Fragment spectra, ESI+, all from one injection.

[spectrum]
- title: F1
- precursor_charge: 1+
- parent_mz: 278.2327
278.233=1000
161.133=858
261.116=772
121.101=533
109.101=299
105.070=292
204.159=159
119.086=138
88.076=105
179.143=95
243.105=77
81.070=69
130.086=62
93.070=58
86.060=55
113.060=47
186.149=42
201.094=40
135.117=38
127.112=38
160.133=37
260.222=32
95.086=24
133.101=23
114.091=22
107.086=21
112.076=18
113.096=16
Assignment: Ion C14H32NO4+, likely [M+H]+ of C14H31NO4; structure open. (p = 0.93). Retention 5.5 min.
Structure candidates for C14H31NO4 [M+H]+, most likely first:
  1-butoxy-3-[(3-butoxy-2-hydroxypropyl)amino]propan-2-ol, CCCCOCC(O)CNCC(O)COCCCC, p=0.27
  none of these, p=0.73
Annotated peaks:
  278.233 C14H32NO4+ precursor
  204.159 C10H22NO3+ loss of C4H10O
  179.143 C12H19O+ loss of C2H13NO3
  161.133 C12H17+
  160.133 C8H18NO2+
  135.117 C10H15+
  130.086 C6H12NO2+
  127.112 C8H15O+
  119.086 C9H11+
  113.060 C6H9O2+
  109.101 C8H13+
  105.070 C8H9+
  93.070 C7H9+
  88.076 C4H10NO+
  86.060 C4H8NO+
  81.070 C6H9+

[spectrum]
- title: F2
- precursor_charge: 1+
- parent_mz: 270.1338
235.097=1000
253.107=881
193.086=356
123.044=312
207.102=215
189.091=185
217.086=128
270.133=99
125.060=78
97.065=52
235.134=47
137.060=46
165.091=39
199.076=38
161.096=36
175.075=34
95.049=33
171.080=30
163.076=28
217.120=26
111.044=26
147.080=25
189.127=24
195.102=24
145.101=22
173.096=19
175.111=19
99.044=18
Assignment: Ion C13H20NO5+, likely [M+NH4]+ of C13H16O5; structure open. (p = 1.00). Retention 5.3 min.
Annotated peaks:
  270.133 C13H20NO5+ precursor
  253.107 C13H17O5+ loss of NH3
  235.097 C13H15O4+ loss of H2O + NH3
  217.086 C13H13O3+ loss of 2 H2O + NH3
  207.102 C12H15O3+ loss of CH5NO2
  193.086 C11H13O3+ loss of C2H7NO2
  189.091 C12H13O2+ loss of CH7NO3
  137.060 C8H9O2+
  125.060 C7H9O2+
  123.044 C7H7O2+
  97.065 C6H9O+

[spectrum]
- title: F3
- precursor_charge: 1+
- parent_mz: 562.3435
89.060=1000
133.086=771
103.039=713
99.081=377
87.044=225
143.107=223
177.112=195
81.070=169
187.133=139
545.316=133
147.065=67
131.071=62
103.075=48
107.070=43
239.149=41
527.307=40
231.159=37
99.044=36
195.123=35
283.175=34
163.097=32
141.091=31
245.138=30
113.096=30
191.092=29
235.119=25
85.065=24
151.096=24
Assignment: Ion C24H52NO13+, likely [M+NH4]+ of C24H48O13; structure open. (p = 1.00). Retention 5.4 min.
Annotated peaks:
  239.149 C10H23O6+
  187.133 C10H19O3+
  177.112 C8H17O4+
  147.065 C6H11O4+
  143.107 C8H15O2+
  133.086 C6H13O3+
  131.071 C6H11O3+
  107.070 C4H11O3+
  103.075 C5H11O2+
  103.039 C4H7O3+
  99.081 C6H11O+
  89.060 C4H9O2+
  87.044 C4H7O2+
  81.070 C6H9+

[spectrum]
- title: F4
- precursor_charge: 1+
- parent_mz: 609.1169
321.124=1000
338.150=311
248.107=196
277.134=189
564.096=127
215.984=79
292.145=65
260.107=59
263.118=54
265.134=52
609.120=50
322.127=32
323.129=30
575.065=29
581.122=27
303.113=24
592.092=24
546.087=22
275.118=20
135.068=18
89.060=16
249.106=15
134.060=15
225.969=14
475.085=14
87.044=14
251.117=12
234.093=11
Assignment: No annotation. Retention 5.3 min.

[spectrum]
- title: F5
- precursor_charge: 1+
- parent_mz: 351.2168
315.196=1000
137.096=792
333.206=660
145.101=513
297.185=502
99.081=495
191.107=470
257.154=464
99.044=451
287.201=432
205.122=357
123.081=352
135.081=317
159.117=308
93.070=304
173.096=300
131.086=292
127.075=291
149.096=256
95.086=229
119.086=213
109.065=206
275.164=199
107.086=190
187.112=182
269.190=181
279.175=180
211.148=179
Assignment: The ion is C20H31O5+. (p = 1.00). Retention 5.4 min.
Annotated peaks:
  333.206 C20H29O4+ loss of H2O
  315.196 C20H27O3+ loss of 2 H2O
  297.185 C20H25O2+ loss of 3 H2O
  287.201 C19H27O2+ loss of CH2O2 + H2O
  279.175 C20H23O+ loss of H8O4
  275.164 C17H23O3+ loss of C3H8O2
  269.190 C19H25O+ loss of CH6O4
  257.154 C17H21O2+ loss of C3H10O3
  205.122 C13H17O2+
  191.107 C12H15O2+
  187.112 C13H15O+
  173.096 C12H13O+
  159.117 C12H15+
  149.096 C10H13O+
  145.101 C11H13+
  137.096 C9H13O+
  135.081 C9H11O+
  131.086 C10H11+
  127.075 C7H11O2+
  123.081 C8H11O+
  119.086 C9H11+
  109.065 C7H9O+
  107.086 C8H11+
  99.081 C6H11O+
  99.044 C5H7O2+
  95.086 C7H11+
  93.070 C7H9+

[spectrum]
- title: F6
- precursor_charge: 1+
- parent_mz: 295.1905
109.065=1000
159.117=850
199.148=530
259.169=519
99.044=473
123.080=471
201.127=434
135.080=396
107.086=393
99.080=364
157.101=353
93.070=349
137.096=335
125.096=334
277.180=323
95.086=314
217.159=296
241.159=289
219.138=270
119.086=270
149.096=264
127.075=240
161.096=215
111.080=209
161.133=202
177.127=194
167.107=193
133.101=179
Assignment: The ion is C17H27O4+. (p = 1.00). Retention 5.5 min.
Annotated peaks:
  277.180 C17H25O3+ loss of H2O
  259.169 C17H23O2+ loss of 2 H2O
  241.159 C17H21O+ loss of 3 H2O
  219.138 C14H19O2+ loss of C3H8O2
  217.159 C15H21O+ loss of C2H6O3
  201.127 C14H17O+ loss of C3H10O3
  199.148 C15H19+ loss of C2H8O4
  177.127 C12H17O+
  167.107 C10H15O2+
  161.133 C12H17+
  161.096 C11H13O+
  159.117 C12H15+
  157.101 C12H13+
  149.096 C10H13O+
  137.096 C9H13O+
  135.080 C9H11O+
  133.101 C10H13+
  127.075 C7H11O2+
  125.096 C8H13O+
  123.080 C8H11O+
  119.086 C9H11+
  111.080 C7H11O+
  109.065 C7H9O+
  107.086 C8H11+
  99.080 C6H11O+
  99.044 C5H7O2+
  95.086 C7H11+
  93.070 C7H9+

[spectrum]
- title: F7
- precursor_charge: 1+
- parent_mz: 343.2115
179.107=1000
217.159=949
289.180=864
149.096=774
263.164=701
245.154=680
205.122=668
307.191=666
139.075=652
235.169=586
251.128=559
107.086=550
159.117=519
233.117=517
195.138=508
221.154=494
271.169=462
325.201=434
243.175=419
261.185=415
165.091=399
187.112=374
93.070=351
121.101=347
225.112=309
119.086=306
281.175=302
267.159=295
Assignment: The ion is C18H31O6+. (p = 1.00). Retention 5.5 min.
Annotated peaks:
  325.201 C18H29O5+ loss of H2O
  307.191 C18H27O4+ loss of 2 H2O
  289.180 C18H25O3+ loss of 3 H2O
  281.175 C16H25O4+ loss of C2H6O2
  271.169 C18H23O2+ loss of H8O4
  267.159 C15H23O4+ loss of C3H8O2
  263.164 C16H23O3+ loss of C2H8O3
  261.185 C17H25O2+ loss of CH6O4
  245.154 C16H21O2+ loss of C2H10O4
  243.175 C17H23O+
  235.169 C15H23O2+
  225.112 C12H17O4+
  221.154 C14H21O2+
  217.159 C15H21O+
  195.138 C12H19O2+
  187.112 C13H15O+
  179.107 C11H15O2+
  165.091 C10H13O2+
  159.117 C12H15+
  149.096 C10H13O+
  139.075 C8H11O2+
  119.086 C9H11+
  107.086 C8H11+
  93.070 C7H9+

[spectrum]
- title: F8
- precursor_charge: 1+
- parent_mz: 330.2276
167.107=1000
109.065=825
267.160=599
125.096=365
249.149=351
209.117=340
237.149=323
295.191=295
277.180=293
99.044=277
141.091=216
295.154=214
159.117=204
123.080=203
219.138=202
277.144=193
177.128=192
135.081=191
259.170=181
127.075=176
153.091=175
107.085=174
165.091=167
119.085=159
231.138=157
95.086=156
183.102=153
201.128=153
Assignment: Ion C17H32NO5+, likely [M+NH4]+ of C17H28O5; structure open. (p = 0.98). Retention 5.4 min.
Annotated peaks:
  295.191 C17H27O4+ loss of H2O + NH3
  277.180 C17H25O3+ loss of 2 H2O + NH3
  267.160 C15H23O4+ loss of C2H9NO
  259.170 C17H23O2+ loss of H9NO3
  249.149 C15H21O3+ loss of C2H11NO2
  237.149 C14H21O3+ loss of C3H11NO2
  231.138 C15H19O2+ loss of C2H13NO3
  219.138 C14H19O2+
  201.128 C14H17O+
  183.102 C10H15O3+
  177.128 C12H17O+
  167.107 C10H15O2+
  165.091 C10H13O2+
  159.117 C12H15+
  153.091 C9H13O2+
  141.091 C8H13O2+
  135.081 C9H11O+
  127.075 C7H11O2+
  125.096 C8H13O+
  123.080 C8H11O+
  119.085 C9H11+
  109.065 C7H9O+
  107.085 C8H11+
  99.044 C5H7O2+
  95.086 C7H11+

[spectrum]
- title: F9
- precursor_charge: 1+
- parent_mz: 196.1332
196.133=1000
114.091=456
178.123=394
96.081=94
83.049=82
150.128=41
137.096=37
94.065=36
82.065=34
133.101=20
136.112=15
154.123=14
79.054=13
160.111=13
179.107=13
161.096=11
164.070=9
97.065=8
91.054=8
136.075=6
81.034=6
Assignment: The ion is C11H18NO2+. (p = 1.00). Retention 5.3 min.
Annotated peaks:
  196.133 C11H18NO2+ precursor
  178.123 C11H16NO+ loss of H2O
  150.128 C10H16N+ loss of CH2O2
  137.096 C9H13O+ loss of C2H5NO
  133.101 C10H13+ loss of CH5NO2
  114.091 C6H12NO+ loss of C5H6O
  96.081 C6H10N+
  94.065 C6H8N+
  83.049 C5H7O+
  82.065 C5H8N+

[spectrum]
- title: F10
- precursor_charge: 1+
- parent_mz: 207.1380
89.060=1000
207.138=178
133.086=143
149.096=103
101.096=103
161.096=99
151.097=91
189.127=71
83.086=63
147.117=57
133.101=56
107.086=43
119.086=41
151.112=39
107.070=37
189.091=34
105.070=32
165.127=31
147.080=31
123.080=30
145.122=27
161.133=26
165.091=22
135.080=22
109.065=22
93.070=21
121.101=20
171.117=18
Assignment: The ion is C13H19O2+. (p = 1.00). Retention 5.4 min.
Annotated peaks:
  207.138 C13H19O2+ precursor
  189.127 C13H17O+ loss of H2O
  161.096 C11H13O+ loss of C2H6O
  149.096 C10H13O+ loss of C3H6O
  147.117 C11H15+ loss of C2H4O2
  133.101 C10H13+ loss of C3H6O2
  119.086 C9H11+ loss of C4H8O2
  107.086 C8H11+
  101.096 C6H13O+
  83.086 C6H11+

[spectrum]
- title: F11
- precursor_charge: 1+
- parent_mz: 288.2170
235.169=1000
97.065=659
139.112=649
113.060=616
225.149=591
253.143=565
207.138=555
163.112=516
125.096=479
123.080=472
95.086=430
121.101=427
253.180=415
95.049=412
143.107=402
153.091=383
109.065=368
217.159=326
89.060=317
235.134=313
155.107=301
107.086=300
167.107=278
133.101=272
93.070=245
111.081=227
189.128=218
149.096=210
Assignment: Ion C15H30NO4+, likely [M+NH4]+ of C15H26O4; structure open. (p = 0.98). Retention 5.2 min.
Annotated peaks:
  253.180 C15H25O3+ loss of H2O + NH3
  235.169 C15H23O2+ loss of 2 H2O + NH3
  225.149 C13H21O3+ loss of C2H9NO
  217.159 C15H21O+ loss of H9NO3
  207.138 C13H19O2+ loss of C2H11NO2
  189.128 C13H17O+ loss of C2H13NO3
  155.107 C9H15O2+
  153.091 C9H13O2+
  149.096 C10H13O+
  143.107 C8H15O2+
  139.112 C9H15O+
  133.101 C10H13+
  125.096 C8H13O+
  123.080 C8H11O+
  113.060 C6H9O2+
  111.081 C7H11O+
  109.065 C7H9O+
  107.086 C8H11+
  97.065 C6H9O+
  95.086 C7H11+
  95.049 C6H7O+
  93.070 C7H9+

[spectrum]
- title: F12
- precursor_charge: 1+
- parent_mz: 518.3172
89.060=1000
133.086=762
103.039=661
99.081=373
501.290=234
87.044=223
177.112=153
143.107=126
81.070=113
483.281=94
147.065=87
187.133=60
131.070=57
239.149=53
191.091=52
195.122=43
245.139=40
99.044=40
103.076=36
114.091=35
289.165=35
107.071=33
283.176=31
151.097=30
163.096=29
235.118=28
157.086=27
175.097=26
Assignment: Ion C22H48NO12+, likely [M+NH4]+ of C22H44O12; structure open. (p = 1.00). Retention 5.2 min.
Annotated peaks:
  501.290 C22H45O12+ loss of NH3
  483.281 C22H43O11+ loss of H2O + NH3
  245.139 C12H21O5+
  239.149 C10H23O6+
  195.122 C8H19O5+
  191.091 C8H15O5+
  187.133 C10H19O3+
  177.112 C8H17O4+
  147.065 C6H11O4+
  143.107 C8H15O2+
  133.086 C6H13O3+
  131.070 C6H11O3+
  103.039 C4H7O3+
  99.081 C6H11O+
  89.060 C4H9O2+
  87.044 C4H7O2+
  81.070 C6H9+

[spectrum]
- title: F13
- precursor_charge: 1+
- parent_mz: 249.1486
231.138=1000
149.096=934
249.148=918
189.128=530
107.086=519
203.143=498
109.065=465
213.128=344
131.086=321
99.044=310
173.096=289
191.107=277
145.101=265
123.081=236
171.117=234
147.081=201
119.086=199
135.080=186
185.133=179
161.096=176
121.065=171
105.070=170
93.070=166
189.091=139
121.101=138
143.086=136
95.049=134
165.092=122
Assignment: The ion is C15H21O3+. (p = 1.00). Retention 5.5 min.
Annotated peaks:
  249.148 C15H21O3+ precursor
  231.138 C15H19O2+ loss of H2O
  213.128 C15H17O+ loss of 2 H2O
  203.143 C14H19O+ loss of CH2O2
  191.107 C12H15O2+ loss of C3H6O
  189.128 C13H17O+ loss of C2H4O2
  189.091 C12H13O2+ loss of C3H8O
  185.133 C14H17+ loss of CH2O2 + H2O
  173.096 C12H13O+ loss of C3H8O2
  171.117 C13H15+ loss of C2H6O3
  165.092 C10H13O2+ loss of C5H8O
  161.096 C11H13O+ loss of C4H8O2
  149.096 C10H13O+
  147.081 C10H11O+
  145.101 C11H13+
  143.086 C11H11+
  135.080 C9H11O+
  131.086 C10H11+
  123.081 C8H11O+
  121.065 C8H9O+
  119.086 C9H11+
  109.065 C7H9O+
  107.086 C8H11+
  105.070 C8H9+
  99.044 C5H7O2+
  95.049 C6H7O+
  93.070 C7H9+

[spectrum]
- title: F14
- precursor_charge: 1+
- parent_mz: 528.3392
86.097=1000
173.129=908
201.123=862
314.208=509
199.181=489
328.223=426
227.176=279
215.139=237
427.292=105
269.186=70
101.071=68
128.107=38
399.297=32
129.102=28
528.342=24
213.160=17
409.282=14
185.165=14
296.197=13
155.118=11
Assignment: Ion C25H46N5O7+, likely [M+H]+ of C25H45N5O7; structure open. (p = 0.97). Retention 5.3 min.
Annotated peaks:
  528.342 C25H46N5O7+ precursor
  427.292 C21H39N4O5+
  328.223 C16H30N3O4+
  314.208 C15H28N3O4+
  269.186 C14H25N2O3+
  227.176 C12H23N2O2+
  215.139 C10H19N2O3+
  201.123 C9H17N2O3+
  199.181 C11H23N2O+
  173.129 C8H17N2O2+
  101.071 C4H9N2O+
  86.097 C5H12N+

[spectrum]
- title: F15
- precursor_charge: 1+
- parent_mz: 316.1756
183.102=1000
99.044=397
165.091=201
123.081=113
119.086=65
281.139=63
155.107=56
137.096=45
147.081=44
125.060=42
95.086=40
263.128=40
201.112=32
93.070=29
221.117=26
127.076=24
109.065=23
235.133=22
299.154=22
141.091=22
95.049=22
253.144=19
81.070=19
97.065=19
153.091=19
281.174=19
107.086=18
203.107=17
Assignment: Ion C15H26NO6+, likely [M+NH4]+ of C15H22O6; structure open. (p = 0.98). Retention 5.4 min.
Annotated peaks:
  281.139 C15H21O5+ loss of H2O + NH3
  183.102 C10H15O3+
  165.091 C10H13O2+
  155.107 C9H15O2+
  147.081 C10H11O+
  137.096 C9H13O+
  125.060 C7H9O2+
  123.081 C8H11O+
  119.086 C9H11+
  99.044 C5H7O2+
  95.086 C7H11+

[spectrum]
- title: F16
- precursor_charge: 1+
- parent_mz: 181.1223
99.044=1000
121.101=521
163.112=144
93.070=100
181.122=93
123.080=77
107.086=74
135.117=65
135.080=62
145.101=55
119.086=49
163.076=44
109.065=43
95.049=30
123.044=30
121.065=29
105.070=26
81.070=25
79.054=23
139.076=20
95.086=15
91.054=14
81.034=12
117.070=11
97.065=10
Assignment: The ion is C11H17O2+. (p = 1.00). Retention 5.3 min.
Annotated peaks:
  181.122 C11H17O2+ precursor
  163.112 C11H15O+ loss of H2O
  145.101 C11H13+ loss of 2 H2O
  135.117 C10H15+ loss of CH2O2
  135.080 C9H11O+ loss of C2H6O
  123.080 C8H11O+ loss of C3H6O
  119.086 C9H11+ loss of C2H6O2
  109.065 C7H9O+ loss of C4H8O
  107.086 C8H11+ loss of C3H6O2
  99.044 C5H7O2+ loss of C6H10
  93.070 C7H9+ loss of C4H8O2

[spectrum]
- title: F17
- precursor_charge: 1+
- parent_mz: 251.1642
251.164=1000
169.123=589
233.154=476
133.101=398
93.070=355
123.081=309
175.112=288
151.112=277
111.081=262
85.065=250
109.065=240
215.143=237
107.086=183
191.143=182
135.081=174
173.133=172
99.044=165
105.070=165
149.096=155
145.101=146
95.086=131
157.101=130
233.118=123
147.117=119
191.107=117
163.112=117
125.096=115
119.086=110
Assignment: Ion C15H23O3+, likely [M+H]+ of C15H22O3; structure open. (p = 0.84). Retention 5.4 min.
Annotated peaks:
  251.164 C15H23O3+ precursor
  233.154 C15H21O2+ loss of H2O
  215.143 C15H19O+ loss of 2 H2O
  191.143 C13H19O+ loss of C2H4O2
  191.107 C12H15O2+ loss of C3H8O
  175.112 C12H15O+ loss of C3H8O2
  173.133 C13H17+ loss of C2H6O3
  169.123 C10H17O2+ loss of C5H6O
  163.112 C11H15O+ loss of C4H8O2
  157.101 C12H13+ loss of C3H10O3
  151.112 C10H15O+
  149.096 C10H13O+
  147.117 C11H15+
  145.101 C11H13+
  135.081 C9H11O+
  133.101 C10H13+
  125.096 C8H13O+
  123.081 C8H11O+
  119.086 C9H11+
  111.081 C7H11O+
  109.065 C7H9O+
  107.086 C8H11+
  105.070 C8H9+
  99.044 C5H7O2+
  95.086 C7H11+
  93.070 C7H9+
  85.065 C5H9O+

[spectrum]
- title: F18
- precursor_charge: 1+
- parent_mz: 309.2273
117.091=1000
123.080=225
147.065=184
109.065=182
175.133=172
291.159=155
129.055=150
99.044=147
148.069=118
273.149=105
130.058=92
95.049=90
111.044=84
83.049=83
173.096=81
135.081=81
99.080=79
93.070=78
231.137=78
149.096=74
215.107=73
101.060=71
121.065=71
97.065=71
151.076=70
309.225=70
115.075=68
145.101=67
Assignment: Ion C15H33O6+, likely [M+H]+ of C15H32O6; structure open. (p = 0.94). Retention 5.5 min.
Annotated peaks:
  309.225 C15H33O6+ precursor
  175.133 C9H19O3+
  151.076 C9H11O2+
  149.096 C10H13O+
  147.065 C6H11O4+
  145.101 C11H13+
  135.081 C9H11O+
  129.055 C6H9O3+
  123.080 C8H11O+
  121.065 C8H9O+
  117.091 C6H13O2+
  115.075 C6H11O2+
  111.044 C6H7O2+
  109.065 C7H9O+
  101.060 C5H9O2+
  99.080 C6H11O+
  99.044 C5H7O2+
  97.065 C6H9O+
  95.049 C6H7O+
  93.070 C7H9+
  83.049 C5H7O+

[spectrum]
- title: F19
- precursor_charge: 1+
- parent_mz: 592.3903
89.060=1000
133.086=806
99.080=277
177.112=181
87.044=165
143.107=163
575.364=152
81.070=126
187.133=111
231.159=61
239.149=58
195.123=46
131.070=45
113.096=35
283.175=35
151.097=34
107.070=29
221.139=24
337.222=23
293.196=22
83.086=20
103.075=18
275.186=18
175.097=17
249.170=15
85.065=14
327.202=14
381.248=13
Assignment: Ion C26H58NO13+, likely [M+NH4]+ of C26H54O13; structure open. (p = 0.99). Retention 5.5 min.
Annotated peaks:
  575.364 C26H55O13+ loss of NH3
  239.149 C10H23O6+
  231.159 C12H23O4+
  195.123 C8H19O5+
  187.133 C10H19O3+
  177.112 C8H17O4+
  143.107 C8H15O2+
  133.086 C6H13O3+
  131.070 C6H11O3+
  99.080 C6H11O+
  89.060 C4H9O2+
  87.044 C4H7O2+
  81.070 C6H9+

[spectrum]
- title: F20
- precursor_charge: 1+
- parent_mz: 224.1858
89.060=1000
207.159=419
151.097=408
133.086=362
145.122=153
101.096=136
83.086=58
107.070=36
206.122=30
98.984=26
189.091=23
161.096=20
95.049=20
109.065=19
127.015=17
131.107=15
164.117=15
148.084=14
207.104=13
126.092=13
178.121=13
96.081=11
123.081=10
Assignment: C10H22O4, seen as [M+NH4]+; assigned to Triethylene glycol monobutyl ether, CCCCOCCOCCOCCO. Class: Organooxygen compounds. (p = 0.96). Retention 5.4 min.
Structure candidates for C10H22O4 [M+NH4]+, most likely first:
  Triethylene glycol monobutyl ether, CCCCOCCOCCOCCO, p=0.96
  none of these, p=0.04
Annotated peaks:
  207.159 C10H23O4+ loss of NH3
  151.097 C6H15O4+ (*OCCOCCOCCO)
  145.122 C8H17O2+ (*CCOCCOCCCC)
  101.096 C6H13O+ (*CCOCCCC)
  89.060 C4H9O2+ (*CCOCCO)
  83.086 C6H11+

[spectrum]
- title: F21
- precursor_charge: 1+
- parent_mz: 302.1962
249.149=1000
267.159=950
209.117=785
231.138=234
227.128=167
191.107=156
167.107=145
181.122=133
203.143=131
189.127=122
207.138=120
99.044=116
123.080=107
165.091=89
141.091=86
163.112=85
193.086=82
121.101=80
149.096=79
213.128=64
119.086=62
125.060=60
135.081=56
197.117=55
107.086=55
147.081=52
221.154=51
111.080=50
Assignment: The ion is C15H28NO5+. (p = 1.00). Retention 5.5 min.
Annotated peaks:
  267.159 C15H23O4+ loss of H2O + NH3
  249.149 C15H21O3+ loss of 2 H2O + NH3
  231.138 C15H19O2+ loss of H9NO3
  227.128 C12H19O4+ loss of C3H9NO
  221.154 C14H21O2+ loss of CH7NO3
  213.128 C15H17O+ loss of H11NO4
  209.117 C12H17O3+ loss of C3H11NO2
  207.138 C13H19O2+ loss of C2H9NO3
  203.143 C14H19O+ loss of CH9NO4
  197.117 C11H17O3+
  191.107 C12H15O2+
  189.127 C13H17O+
  181.122 C11H17O2+
  167.107 C10H15O2+
  165.091 C10H13O2+
  163.112 C11H15O+
  149.096 C10H13O+
  147.081 C10H11O+
  141.091 C8H13O2+
  135.081 C9H11O+
  125.060 C7H9O2+
  123.080 C8H11O+
  119.086 C9H11+
  111.080 C7H11O+
  107.086 C8H11+
  99.044 C5H7O2+

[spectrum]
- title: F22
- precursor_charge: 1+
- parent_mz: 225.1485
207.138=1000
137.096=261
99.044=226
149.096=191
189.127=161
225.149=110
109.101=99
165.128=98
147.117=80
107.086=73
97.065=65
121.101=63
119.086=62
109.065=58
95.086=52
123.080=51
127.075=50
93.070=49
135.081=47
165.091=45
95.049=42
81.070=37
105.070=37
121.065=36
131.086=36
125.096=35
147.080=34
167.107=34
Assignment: Ion C13H21O3+, likely [M+H]+ of C13H20O3; structure open. (p = 0.92). Retention 5.4 min.
Annotated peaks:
  225.149 C13H21O3+ precursor
  207.138 C13H19O2+ loss of H2O
  189.127 C13H17O+ loss of 2 H2O
  165.128 C11H17O+ loss of C2H4O2
  165.091 C10H13O2+ loss of C3H8O
  149.096 C10H13O+ loss of C3H8O2
  147.117 C11H15+ loss of C2H6O3
  137.096 C9H13O+ loss of C4H8O2
  135.081 C9H11O+ loss of C4H10O2
  127.075 C7H11O2+ loss of C6H10O
  123.080 C8H11O+
  119.086 C9H11+
  109.101 C8H13+
  109.065 C7H9O+
  107.086 C8H11+
  99.044 C5H7O2+
  97.065 C6H9O+
  95.086 C7H11+
  95.049 C6H7O+
  93.070 C7H9+

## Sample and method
Source given for the study: environmental samples
Instrument: Q Exactive
Study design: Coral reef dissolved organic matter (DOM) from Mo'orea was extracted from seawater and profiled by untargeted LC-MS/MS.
Material: seawater DOM (PPL extract)
Method: Q Exactive LC-MS/MS, PPL extract
Setting: coral reef, Mo'orea
Data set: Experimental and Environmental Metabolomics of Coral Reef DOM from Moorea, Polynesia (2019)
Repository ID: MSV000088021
